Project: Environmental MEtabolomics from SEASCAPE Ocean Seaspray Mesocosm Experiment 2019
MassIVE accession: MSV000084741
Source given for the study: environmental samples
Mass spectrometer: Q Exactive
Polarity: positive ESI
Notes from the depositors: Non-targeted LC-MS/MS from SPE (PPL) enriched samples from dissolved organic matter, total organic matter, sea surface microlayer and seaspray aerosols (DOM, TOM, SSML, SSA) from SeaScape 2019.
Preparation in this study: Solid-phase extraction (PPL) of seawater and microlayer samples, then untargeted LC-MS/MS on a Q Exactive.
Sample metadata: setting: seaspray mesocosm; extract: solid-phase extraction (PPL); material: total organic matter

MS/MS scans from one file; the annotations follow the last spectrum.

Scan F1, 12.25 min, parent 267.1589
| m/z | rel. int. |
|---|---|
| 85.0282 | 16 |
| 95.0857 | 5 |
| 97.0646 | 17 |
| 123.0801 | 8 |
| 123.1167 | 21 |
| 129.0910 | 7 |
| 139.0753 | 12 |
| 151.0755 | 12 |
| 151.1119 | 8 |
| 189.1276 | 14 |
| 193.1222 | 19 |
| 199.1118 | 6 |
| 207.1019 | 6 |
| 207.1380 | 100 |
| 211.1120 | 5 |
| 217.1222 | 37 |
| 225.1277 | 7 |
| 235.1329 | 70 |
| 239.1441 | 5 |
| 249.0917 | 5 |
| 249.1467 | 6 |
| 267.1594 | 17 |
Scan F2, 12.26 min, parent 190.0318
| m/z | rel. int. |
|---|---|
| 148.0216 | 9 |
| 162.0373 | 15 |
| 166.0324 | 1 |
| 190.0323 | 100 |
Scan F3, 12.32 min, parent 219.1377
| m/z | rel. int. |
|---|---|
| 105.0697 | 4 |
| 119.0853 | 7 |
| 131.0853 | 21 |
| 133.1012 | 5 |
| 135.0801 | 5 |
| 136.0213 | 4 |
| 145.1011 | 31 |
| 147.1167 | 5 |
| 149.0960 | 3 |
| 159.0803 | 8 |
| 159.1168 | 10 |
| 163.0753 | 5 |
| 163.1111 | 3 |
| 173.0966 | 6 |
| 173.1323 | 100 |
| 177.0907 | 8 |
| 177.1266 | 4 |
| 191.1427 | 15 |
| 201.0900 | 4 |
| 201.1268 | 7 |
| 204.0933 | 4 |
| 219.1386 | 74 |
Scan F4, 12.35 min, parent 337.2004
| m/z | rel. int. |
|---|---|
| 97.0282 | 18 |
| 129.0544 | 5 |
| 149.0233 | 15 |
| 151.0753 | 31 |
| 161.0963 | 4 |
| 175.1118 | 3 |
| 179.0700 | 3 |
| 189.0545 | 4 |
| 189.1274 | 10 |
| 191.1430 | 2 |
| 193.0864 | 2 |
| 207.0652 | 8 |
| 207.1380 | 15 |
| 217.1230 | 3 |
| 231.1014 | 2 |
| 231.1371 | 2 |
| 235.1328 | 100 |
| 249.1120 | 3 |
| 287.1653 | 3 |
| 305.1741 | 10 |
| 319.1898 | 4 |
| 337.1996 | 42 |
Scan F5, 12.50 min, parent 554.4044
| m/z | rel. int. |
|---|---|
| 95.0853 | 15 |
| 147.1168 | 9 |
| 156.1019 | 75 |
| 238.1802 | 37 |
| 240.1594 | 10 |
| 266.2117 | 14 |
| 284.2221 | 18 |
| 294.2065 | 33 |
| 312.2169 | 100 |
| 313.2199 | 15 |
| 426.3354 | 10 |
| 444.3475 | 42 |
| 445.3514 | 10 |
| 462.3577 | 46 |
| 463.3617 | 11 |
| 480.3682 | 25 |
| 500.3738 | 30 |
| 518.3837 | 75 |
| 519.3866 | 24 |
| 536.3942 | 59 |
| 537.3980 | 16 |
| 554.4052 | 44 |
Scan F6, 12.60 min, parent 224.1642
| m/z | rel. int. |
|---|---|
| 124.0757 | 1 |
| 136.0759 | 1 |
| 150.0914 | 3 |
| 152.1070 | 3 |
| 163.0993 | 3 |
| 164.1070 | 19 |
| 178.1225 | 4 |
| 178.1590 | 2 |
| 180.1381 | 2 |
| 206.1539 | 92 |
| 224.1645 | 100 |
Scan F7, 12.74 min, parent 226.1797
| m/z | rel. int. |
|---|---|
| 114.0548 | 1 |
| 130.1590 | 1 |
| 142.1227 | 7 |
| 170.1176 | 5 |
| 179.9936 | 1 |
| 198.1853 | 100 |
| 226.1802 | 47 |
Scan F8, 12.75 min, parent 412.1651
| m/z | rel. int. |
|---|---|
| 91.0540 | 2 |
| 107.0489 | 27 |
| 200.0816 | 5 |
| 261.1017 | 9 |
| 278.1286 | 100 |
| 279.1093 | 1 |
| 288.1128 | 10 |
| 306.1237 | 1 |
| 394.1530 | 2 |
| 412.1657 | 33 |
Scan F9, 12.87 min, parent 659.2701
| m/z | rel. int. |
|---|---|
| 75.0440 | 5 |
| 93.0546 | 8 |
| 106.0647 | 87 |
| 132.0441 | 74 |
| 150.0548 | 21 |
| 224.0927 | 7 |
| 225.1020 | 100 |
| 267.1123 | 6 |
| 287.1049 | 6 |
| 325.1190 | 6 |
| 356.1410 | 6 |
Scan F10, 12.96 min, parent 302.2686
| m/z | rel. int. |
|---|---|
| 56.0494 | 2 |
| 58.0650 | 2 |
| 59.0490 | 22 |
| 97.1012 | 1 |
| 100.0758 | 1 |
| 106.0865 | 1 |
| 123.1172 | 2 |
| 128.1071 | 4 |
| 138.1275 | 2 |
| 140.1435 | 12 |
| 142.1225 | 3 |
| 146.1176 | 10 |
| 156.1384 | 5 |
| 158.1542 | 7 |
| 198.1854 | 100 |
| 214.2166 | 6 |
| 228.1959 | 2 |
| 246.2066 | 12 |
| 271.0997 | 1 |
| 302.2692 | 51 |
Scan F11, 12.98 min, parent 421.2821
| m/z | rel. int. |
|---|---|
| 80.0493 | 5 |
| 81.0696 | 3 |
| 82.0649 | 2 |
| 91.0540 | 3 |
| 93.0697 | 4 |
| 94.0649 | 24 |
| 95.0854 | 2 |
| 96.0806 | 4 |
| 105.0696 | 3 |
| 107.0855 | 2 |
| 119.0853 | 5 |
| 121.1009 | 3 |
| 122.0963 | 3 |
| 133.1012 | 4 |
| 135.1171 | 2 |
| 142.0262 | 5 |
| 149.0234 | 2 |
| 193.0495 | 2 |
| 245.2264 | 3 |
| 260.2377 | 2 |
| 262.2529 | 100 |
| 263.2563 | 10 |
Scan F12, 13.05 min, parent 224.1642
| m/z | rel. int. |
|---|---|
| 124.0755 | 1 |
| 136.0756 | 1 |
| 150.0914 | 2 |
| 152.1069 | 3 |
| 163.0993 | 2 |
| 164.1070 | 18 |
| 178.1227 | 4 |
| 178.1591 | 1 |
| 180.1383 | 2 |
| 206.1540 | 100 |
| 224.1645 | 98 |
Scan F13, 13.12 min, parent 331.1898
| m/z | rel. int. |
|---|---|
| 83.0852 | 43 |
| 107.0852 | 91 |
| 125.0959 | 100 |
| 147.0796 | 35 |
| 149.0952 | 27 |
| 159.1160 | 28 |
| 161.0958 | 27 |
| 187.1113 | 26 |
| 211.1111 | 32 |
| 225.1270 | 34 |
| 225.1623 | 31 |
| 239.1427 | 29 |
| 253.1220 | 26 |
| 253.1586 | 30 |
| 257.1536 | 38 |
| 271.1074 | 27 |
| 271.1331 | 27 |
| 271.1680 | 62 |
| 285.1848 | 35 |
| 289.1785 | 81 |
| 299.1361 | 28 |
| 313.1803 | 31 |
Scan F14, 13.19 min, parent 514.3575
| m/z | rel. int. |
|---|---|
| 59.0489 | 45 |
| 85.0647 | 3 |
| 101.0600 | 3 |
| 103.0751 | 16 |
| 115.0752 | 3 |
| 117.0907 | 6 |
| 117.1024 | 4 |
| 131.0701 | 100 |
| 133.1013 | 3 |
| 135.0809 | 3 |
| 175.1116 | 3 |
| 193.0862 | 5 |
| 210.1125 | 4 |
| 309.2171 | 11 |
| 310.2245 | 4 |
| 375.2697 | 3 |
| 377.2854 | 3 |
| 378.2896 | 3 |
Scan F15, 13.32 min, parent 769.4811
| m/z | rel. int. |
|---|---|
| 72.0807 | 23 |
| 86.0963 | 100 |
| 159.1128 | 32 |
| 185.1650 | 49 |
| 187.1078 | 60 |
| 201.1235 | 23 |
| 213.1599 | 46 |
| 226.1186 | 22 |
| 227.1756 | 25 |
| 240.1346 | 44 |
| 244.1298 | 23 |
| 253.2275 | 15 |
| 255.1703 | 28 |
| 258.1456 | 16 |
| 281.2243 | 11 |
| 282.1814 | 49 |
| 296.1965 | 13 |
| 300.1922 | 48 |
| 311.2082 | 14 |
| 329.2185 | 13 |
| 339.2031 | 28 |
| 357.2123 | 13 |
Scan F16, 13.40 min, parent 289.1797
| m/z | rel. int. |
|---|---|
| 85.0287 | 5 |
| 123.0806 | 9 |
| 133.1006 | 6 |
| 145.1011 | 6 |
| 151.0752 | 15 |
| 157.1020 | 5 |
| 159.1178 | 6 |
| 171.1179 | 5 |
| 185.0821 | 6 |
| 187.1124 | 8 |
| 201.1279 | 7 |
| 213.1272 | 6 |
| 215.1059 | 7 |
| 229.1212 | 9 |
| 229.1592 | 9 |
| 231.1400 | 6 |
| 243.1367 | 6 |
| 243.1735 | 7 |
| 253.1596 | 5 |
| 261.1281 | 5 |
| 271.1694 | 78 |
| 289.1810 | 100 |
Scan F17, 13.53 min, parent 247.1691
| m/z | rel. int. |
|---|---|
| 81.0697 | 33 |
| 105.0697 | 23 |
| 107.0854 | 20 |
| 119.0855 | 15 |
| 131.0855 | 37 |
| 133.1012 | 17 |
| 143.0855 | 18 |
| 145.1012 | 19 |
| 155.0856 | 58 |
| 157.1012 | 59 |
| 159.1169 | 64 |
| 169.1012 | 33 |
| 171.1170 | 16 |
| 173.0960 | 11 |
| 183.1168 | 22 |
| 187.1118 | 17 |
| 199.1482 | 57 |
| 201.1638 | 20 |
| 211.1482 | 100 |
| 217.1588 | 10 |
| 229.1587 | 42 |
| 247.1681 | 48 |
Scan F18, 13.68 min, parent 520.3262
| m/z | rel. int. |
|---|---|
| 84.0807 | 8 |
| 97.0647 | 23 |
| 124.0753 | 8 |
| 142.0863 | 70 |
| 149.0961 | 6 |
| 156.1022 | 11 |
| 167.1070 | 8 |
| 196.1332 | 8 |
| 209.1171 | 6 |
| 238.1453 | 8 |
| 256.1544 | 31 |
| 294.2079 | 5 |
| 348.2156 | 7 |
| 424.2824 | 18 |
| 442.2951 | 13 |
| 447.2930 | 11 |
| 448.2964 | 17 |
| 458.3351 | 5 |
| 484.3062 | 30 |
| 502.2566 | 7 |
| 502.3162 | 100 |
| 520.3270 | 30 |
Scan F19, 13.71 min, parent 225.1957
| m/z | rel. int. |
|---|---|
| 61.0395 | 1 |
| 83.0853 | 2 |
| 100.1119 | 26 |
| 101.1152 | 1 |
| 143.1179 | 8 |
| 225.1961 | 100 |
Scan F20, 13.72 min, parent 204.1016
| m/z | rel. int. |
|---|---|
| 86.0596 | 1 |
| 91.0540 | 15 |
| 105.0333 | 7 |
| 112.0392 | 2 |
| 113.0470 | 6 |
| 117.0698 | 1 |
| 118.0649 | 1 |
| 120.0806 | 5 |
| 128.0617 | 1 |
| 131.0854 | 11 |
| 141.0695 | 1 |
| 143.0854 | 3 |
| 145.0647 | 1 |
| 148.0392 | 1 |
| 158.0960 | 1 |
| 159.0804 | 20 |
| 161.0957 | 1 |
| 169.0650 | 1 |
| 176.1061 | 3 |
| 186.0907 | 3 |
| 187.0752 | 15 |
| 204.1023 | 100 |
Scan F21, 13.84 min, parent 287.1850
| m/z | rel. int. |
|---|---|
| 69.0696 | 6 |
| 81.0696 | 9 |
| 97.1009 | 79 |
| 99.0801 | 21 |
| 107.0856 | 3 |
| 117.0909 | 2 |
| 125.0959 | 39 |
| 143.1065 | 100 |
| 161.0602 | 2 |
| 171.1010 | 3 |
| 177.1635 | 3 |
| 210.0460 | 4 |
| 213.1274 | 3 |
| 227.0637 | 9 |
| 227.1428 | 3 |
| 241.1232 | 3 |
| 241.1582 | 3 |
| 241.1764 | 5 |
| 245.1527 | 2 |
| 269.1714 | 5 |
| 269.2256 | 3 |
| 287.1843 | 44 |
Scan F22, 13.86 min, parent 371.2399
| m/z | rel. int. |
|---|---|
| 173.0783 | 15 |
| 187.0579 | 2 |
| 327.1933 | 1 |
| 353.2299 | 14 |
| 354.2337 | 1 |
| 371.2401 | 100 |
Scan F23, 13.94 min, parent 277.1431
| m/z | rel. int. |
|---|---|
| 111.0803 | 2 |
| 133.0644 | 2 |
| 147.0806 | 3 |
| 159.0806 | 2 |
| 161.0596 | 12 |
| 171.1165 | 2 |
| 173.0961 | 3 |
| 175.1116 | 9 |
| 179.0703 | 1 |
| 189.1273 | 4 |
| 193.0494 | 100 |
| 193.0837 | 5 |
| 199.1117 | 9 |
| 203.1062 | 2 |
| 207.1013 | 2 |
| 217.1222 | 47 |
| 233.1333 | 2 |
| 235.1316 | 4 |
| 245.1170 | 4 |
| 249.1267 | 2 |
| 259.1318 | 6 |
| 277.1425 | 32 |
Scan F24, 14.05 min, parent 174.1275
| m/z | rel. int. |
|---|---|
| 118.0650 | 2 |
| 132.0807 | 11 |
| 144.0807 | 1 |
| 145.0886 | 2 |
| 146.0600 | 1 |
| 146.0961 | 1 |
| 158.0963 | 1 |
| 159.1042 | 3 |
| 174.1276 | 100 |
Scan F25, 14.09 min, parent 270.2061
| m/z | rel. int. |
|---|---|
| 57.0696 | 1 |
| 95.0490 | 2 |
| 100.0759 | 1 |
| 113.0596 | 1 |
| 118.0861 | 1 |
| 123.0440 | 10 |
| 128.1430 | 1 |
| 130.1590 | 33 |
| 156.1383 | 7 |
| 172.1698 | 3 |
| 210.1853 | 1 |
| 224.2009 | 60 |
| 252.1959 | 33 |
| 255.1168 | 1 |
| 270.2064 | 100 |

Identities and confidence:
F1 (267.1589): The ion is C15H23O4+.
Peaks:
  85.0282 C4H5O2+ loss of C11H18O2
  95.0857 C7H11+ loss of C8H12O4
  97.0646 C6H9O+ loss of C9H14O3
  123.0801 C8H11O+ loss of C7H12O3
  123.1167 C9H15+ loss of C6H8O4
  129.0910 C7H13O2+ loss of C8H10O2
  139.0753 C8H11O2+ loss of C7H12O2
  151.0755 C9H11O2+ loss of C6H12O2
  151.1119 C10H15O+ loss of C5H8O3
  189.1276 C13H17O+ loss of C2H6O3
  193.1222 C12H17O2+ loss of C3H6O2
  199.1118 C14H15O+ loss of CH8O3
  207.1019 C12H15O3+ loss of C3H8O
  207.1380 C13H19O2+ loss of C2H4O2
  217.1222 C14H17O2+ loss of CH6O2
  235.1329 C14H19O3+ loss of CH4O
  267.1594 C15H23O4+ (precursor)
F2 (190.0318): The ion is C10H8NOS+.
Peaks:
  148.0216 C8H6NS+ loss of C2H2O
  162.0373 C9H8NS+ loss of CO
  190.0323 C10H8NOS+ (precursor)
Candidates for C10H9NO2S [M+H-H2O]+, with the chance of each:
  3-(1,3-benzothiazol-2-yl)propanoic acid, O=C(O)CCc1nc2ccccc2s1 0.37
  something else 0.63
F3 (219.1377): The ion is C14H19O2+.
Peaks:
  119.0853 C9H11+ loss of C5H8O2
  131.0853 C10H11+ loss of C4H8O2
  133.1012 C10H13+ loss of C4H6O2
  135.0801 C9H11O+ loss of C5H8O
  145.1011 C11H13+ loss of C3H6O2
  147.1167 C11H15+ loss of C3H4O2
  159.0803 C11H11O+ loss of C3H8O
  159.1168 C12H15+ loss of C2H4O2
  163.0753 C10H11O2+ loss of C4H8
  173.0966 C12H13O+ loss of C2H6O
  173.1323 C13H17+ loss of CH2O2
  177.0907 C11H13O2+ loss of C3H6
  191.1427 C13H19O+ loss of CO
  201.1268 C14H17O+ loss of H2O
  219.1386 C14H19O2+ (precursor)
F4 (337.2004): The ion is C19H29O5+. Confidence 1.00.
Peaks:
  97.0282 C5H5O2+
  129.0544 C6H9O3+
  149.0233 C8H5O3+ loss of C11H24O2
  151.0753 C9H11O2+ loss of C10H18O3
  189.1274 C13H17O+ loss of C6H12O4
  207.0652 C11H11O4+ loss of C8H18O
  207.1380 C13H19O2+ loss of C6H10O3
  235.1328 C14H19O3+ loss of C5H10O2
  305.1741 C18H25O4+ loss of CH4O
  319.1898 C19H27O4+ loss of H2O
  337.1996 C19H29O5+ (precursor)
F5 (554.4044): The ion is C31H56NO7+. Confidence 0.91.
Peaks:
  95.0853 C7H11+
  147.1168 C11H15+
  156.1019 C8H14NO2+
  238.1802 C14H24NO2+
  240.1594 C13H22NO3+
  266.2117 C16H28NO2+
  284.2221 C16H30NO3+
  294.2065 C17H28NO3+
  312.2169 C17H30NO4+
  426.3354 C28H44NO2+ loss of C3H12O5
  444.3475 C28H46NO3+ loss of C3H10O4
  462.3577 C28H48NO4+ loss of C3H8O3
  480.3682 C28H50NO5+ loss of C3H6O2
  500.3738 C31H50NO4+ loss of 3 H2O
  518.3837 C31H52NO5+ loss of 2 H2O
  536.3942 C31H54NO6+ loss of H2O
  554.4052 C31H56NO7+ (precursor)
F6 (224.1642): Likely formula C13H21NO2 ([M+H]+, ion C13H22NO2+).
Peaks:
  164.1070 C10H14NO+ loss of C3H8O
  178.1225 C11H16NO+ loss of C2H6O
  206.1539 C13H20NO+ loss of H2O
  224.1645 C13H22NO2+ (precursor)
F7 (226.1797): The ion is C13H24NO2+. Likely class: Fatty Acyls.
Peaks:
  142.1227 C8H16NO+ loss of C5H8O
  170.1176 C9H16NO2+ loss of C4H8
  198.1853 C12H24NO+ loss of CO
  226.1802 C13H24NO2+ (precursor)
F8 (412.1651): Coelenteramide, C25H21N3O3, [M+H]+, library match (level 2). SMILES OC(Cc1ccc(O)cc1)=Nc1ncc(-c2ccc(O)cc2)nc1Cc1ccccc1. (Benzene and substituted derivatives).
Peaks:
  91.0540 C7H7+ benzyl/tropylium
  107.0489 C7H7O+ hydroxybenzyl
  200.0816 C11H10N3O+
  261.1017 C17H13N2O+ from *c1ncc(-c2ccc(O)cc2)nc1Cc1ccccc1
  278.1286 C17H16N3O+ loss of C8H6O2
  288.1128 C18H14N3O+ loss of C7H8O2
  306.1237 C18H16N3O2+ from *C(O)=Nc1ncc(-c2ccc(O)cc2)nc1Cc1ccccc1
  412.1657 C25H22N3O3+ (precursor)
F9 (659.2701): Likely formula C35H38N4O9 ([M+H]+, ion C35H39N4O9+). Likely class: Benzene and substituted derivatives.
Peaks:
  75.0440 C3H7O2+
  93.0546 C3H9O3+
  106.0647 C7H8N+
  132.0441 C8H6NO+
  150.0548 C8H8NO2+
  225.1020 C14H13N2O+
  267.1123 C16H15N2O2+
  325.1190 C18H17N2O4+
Candidates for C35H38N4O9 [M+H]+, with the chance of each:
  O=C(Nc1ccc(Cc2ccc(NC(=O)OCC(O)CO)cc2)cc1)Nc1ccc(Cc2ccc(NC(=O)OCC(O)CO)cc2)cc1 (in silico) 0.20
  something else 0.80
F10 (302.2686): The ion is C17H36NO3+.
Peaks:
  59.0490 C3H7O+
  140.1435 C9H18N+ loss of C8H18O3
  146.1176 C7H16NO2+ loss of C10H20O
  156.1384 C9H18NO+ loss of C8H18O2
  158.1542 C9H20NO+ loss of C8H16O2
  198.1854 C12H24NO+ loss of C5H12O2
  214.2166 C13H28NO+ loss of C4H8O2
  246.2066 C13H28NO3+ loss of C4H8
  302.2692 C17H36NO3+ (precursor)
F11 (421.2821): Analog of Sphingosyl PE (d18:1) (CCCCCCCCCCCCCC=CC(O)C(N)COP(=O)([O-])OCC[NH3+]); mass difference -2.0157, -H2. Formula C20H41N2O5P, [M+H]+. The link is tentative.
Peaks:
  80.0493 C5H6N+
  81.0696 C6H9+
  82.0649 C5H8N+
  91.0540 C7H7+
  93.0697 C7H9+
  94.0649 C6H8N+
  95.0854 C7H11+
  96.0806 C6H10N+
  105.0696 C8H9+
  107.0855 C8H11+
  119.0853 C9H11+
  121.1009 C9H13+
  133.1012 C10H13+
  135.1171 C10H15+
  142.0262 C2H9NO4P+
  245.2264 C18H29+ loss of C2H13N2O5P
  260.2377 C18H30N+ loss of C2H12NO5P
  262.2529 C18H32N+ loss of C2H10NO5P
F12 (224.1642): Likely formula C13H21NO2 ([M+H]+, ion C13H22NO2+).
Peaks:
  164.1070 C10H14NO+ loss of C3H8O
  178.1227 C11H16NO+ loss of C2H6O
  206.1540 C13H20NO+ loss of H2O
  224.1645 C13H22NO2+ (precursor)
F13 (331.1898): The ion is C20H27O4+. Confidence 0.99.
Peaks:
  83.0852 C6H11+
  107.0852 C8H11+
  125.0959 C8H13O+
  147.0796 C10H11O+ loss of C10H16O3
  149.0952 C10H13O+ loss of C10H14O3
  159.1160 C12H15+ loss of C8H12O4
  161.0958 C11H13O+ loss of C9H14O3
  187.1113 C13H15O+ loss of C7H12O3
  211.1111 C15H15O+ loss of C5H12O3
  225.1270 C16H17O+ loss of C4H10O3
  239.1427 C17H19O+ loss of C3H8O3
  253.1220 C17H17O2+ loss of C3H10O2
  253.1586 C18H21O+ loss of C2H6O3
  257.1536 C17H21O2+ loss of C3H6O2
  271.1331 C17H19O3+ loss of C3H8O
  271.1680 C18H23O2+ loss of C2H4O2
  285.1848 C19H25O2+ loss of CH2O2
  289.1785 C18H25O3+ loss of C2H2O
  313.1803 C20H25O3+ loss of H2O
F14 (514.3575): Likely formula C24H48O10 ([M+NH4]+, ion C24H52NO10+). Confidence 0.95.
Peaks:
  59.0489 C3H7O+
  103.0751 C5H11O2+
  117.0907 C6H13O2+
  131.0701 C6H11O3+
  193.0862 C11H13O3+
Candidates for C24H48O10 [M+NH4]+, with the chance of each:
  CC(O)COC(C)COC(C)COC(C)COC(C)COC(C)COC(C)COC(C)C(=O)O (in silico) 0.16
  CC(O)COC(C)COC(C)COC(C)C(=O)OC(C)COC(C)COC(C)COC(C)CO 0.08
  CC(O)COC(C)COC(C)COC(C)COC(C)COC(C)COC(C)COCCC(=O)O 0.04
  something else 0.72
F15 (769.4811): Likely formula C36H64N8O10 ([M+H]+, ion C36H65N8O10+). Likely class: Carboxylic acids and derivatives.
Peaks:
  72.0807 C4H10N+
  86.0963 C5H12N+
  159.1128 C7H15N2O2+
  185.1650 C10H21N2O+
  187.1078 C8H15N2O3+
  201.1235 C9H17N2O3+
  213.1599 C11H21N2O2+
  226.1186 C10H16N3O3+
  227.1756 C12H23N2O2+
  240.1346 C11H18N3O3+
  253.2275 C15H29N2O+
  255.1703 C13H23N2O3+
  258.1456 C12H16N7+
  282.1814 C14H24N3O3+
  296.1965 C15H26N3O3+
  311.2082 C15H27N4O3+
F16 (289.1797): The ion is C18H25O3+.
Peaks:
  85.0287 C4H5O2+
  123.0806 C8H11O+ loss of C10H14O2
  133.1006 C10H13+ loss of C8H12O3
  145.1011 C11H13+ loss of C7H12O3
  151.0752 C9H11O2+ loss of C9H14O
  157.1020 C12H13+ loss of C6H12O3
  187.1124 C13H15O+ loss of C5H10O2
  201.1279 C14H17O+ loss of C4H8O2
  213.1272 C15H17O+ loss of C3H8O2
  215.1059 C14H15O2+ loss of C4H10O
  229.1212 C15H17O2+ loss of C3H8O
  229.1592 C16H21O+ loss of C2H4O2
  243.1367 C16H19O2+ loss of C2H6O
  243.1735 C17H23O+ loss of CH2O2
  271.1694 C18H23O2+ loss of H2O
  289.1810 C18H25O3+ (precursor)
F17 (247.1691): The ion is C16H23O2+. Confidence 0.99.
Peaks:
  81.0697 C6H9+ loss of C10H14O2
  105.0697 C8H9+ loss of C8H14O2
  107.0854 C8H11+ loss of C8H12O2
  119.0855 C9H11+ loss of C7H12O2
  131.0855 C10H11+ loss of C6H12O2
  133.1012 C10H13+ loss of C6H10O2
  143.0855 C11H11+ loss of C5H12O2
  145.1012 C11H13+ loss of C5H10O2
  157.1012 C12H13+ loss of C4H10O2
  159.1169 C12H15+ loss of C4H8O2
  169.1012 C13H13+ loss of C3H10O2
  171.1170 C13H15+ loss of C3H8O2
  173.0960 C12H13O+ loss of C4H10O
  183.1168 C14H15+ loss of C2H8O2
  187.1118 C13H15O+ loss of C3H8O
  199.1482 C15H19+ loss of CH4O2
  201.1638 C15H21+ loss of CH2O2
  211.1482 C16H19+ loss of 2 H2O
  217.1588 C15H21O+ loss of CH2O
  229.1587 C16H21O+ loss of H2O
  247.1681 C16H23O2+ (precursor)
F18 (520.3262): The ion is C29H46NO7+.
Peaks:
  84.0807 C5H10N+
  97.0647 C6H9O+
  124.0753 C7H10NO+
  142.0863 C7H12NO2+
  149.0961 C10H13O+
  156.1022 C8H14NO2+
  167.1070 C10H15O2+
  196.1332 C11H18NO2+
  209.1171 C12H17O3+
  256.1544 C13H22NO4+
  348.2156 C20H30NO4+ loss of C9H16O3
  424.2824 C24H40O6+•
  442.2951 C27H40NO4+ loss of C2H6O3
  484.3062 C29H42NO5+ loss of 2 H2O
  502.3162 C29H44NO6+ loss of H2O
  520.3270 C29H46NO7+ (precursor)
F19 (225.1957): Best structure, with high confidence: Dicyclohexylurea, O=C(NC1CCCCC1)NC1CCCCC1 (C13H24N2O, [M+H]+). Likely class: Organic carbonic acids and derivatives.
Peaks:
  83.0853 C6H11+ from *C1CCCCC1
  100.1119 C6H14N+ from *NC1CCCCC1
  143.1179 C7H15N2O+ from *NC(=O)NC1CCCCC1
  225.1961 C13H25N2O+ (precursor)
Candidates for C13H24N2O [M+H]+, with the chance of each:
  Dicyclohexylurea, O=C(NC1CCCCC1)NC1CCCCC1 0.98
  something else 0.02
F20 (204.1016): The ion is C12H14NO2+. Confidence 1.00.
Peaks:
  91.0540 C7H7+ loss of C5H7NO2
  105.0333 C7H5O+ loss of C5H9NO
  112.0392 C5H6NO2+ loss of C7H8
  118.0649 C8H8N+ loss of C4H6O2
  120.0806 C8H10N+ loss of C4H4O2
  131.0854 C10H11+ loss of C2H3NO2
  141.0695 C11H9+ loss of CH5NO2
  143.0854 C11H11+ loss of CH3NO2
  158.0960 C11H12N+ loss of CH2O2
  159.0804 C11H11O+ loss of CH3NO
  161.0957 C11H13O+ loss of HNCO
  176.1061 C11H14NO+ loss of CO
  186.0907 C12H12NO+ loss of H2O
  187.0752 C12H11O2+ loss of NH3
  204.1023 C12H14NO2+ (precursor)
F21 (287.1850): The ion is C15H27O5+. Confidence 1.00.
Peaks:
  69.0696 C5H9+
  81.0696 C6H9+
  97.1009 C7H13+ loss of C8H14O5
  99.0801 C6H11O+ loss of C9H16O4
  125.0959 C8H13O+ loss of C7H14O4
  143.1065 C8H15O2+ loss of C7H12O3
  287.1843 C15H27O5+ (precursor)
F22 (371.2399): Likely formula C18H36O6 ([M+Na]+, ion C18H36NaO6+). Confidence 0.99.
Peaks:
  173.0783 C6H14NaO4+ loss of C12H22O2
  187.0579 C6H12NaO5+ loss of C12H24O
  353.2299 C18H34NaO5+ loss of H2O
  371.2401 C18H36NaO6+ (precursor)
F23 (277.1431): The ion is C16H21O4+. Confidence 0.98.
Peaks:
  161.0596 C10H9O2+ loss of C6H12O2
  175.1116 C12H15O+ loss of C4H6O3
  189.1273 C13H17O+ loss of C3H4O3
  193.0494 C10H9O4+ loss of C6H12
  199.1117 C14H15O+ loss of C2H6O3
  217.1222 C14H17O2+ loss of C2H4O2
  259.1318 C16H19O3+ loss of H2O
  277.1425 C16H21O4+ (precursor)
F24 (174.1275): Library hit: 2,2,4-Trimethyl-1,2-dihydroquinoline; C12H15N; [M+H]+; CC1=CC(C)(C)Nc2ccccc21. Belongs to Organoheterocyclic compounds > Quinolines and derivatives.
Peaks:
  118.0650 C8H8N+ loss of C4H8
  132.0807 C9H10N+ loss of C3H6
  144.0807 C10H10N+ loss of C2H6
  145.0886 C10H11N+•
  158.0963 C11H12N+ loss of CH4
  159.1042 C11H13N+•
  174.1276 C12H16N+ (precursor)
F25 (270.2061): Likely formula C15H27NO3 ([M+H]+, ion C15H28NO3+). Confidence 0.96.
Peaks:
  123.0440 C7H7O2+ loss of C8H21NO
  130.1590 C8H20N+ loss of C7H8O3
  156.1383 C9H18NO+ loss of C6H10O2
  172.1698 C10H22NO+ loss of C5H6O2
  224.2009 C14H26NO+ loss of CH2O2
  252.1959 C15H26NO2+ loss of H2O
  270.2064 C15H28NO3+ (precursor)
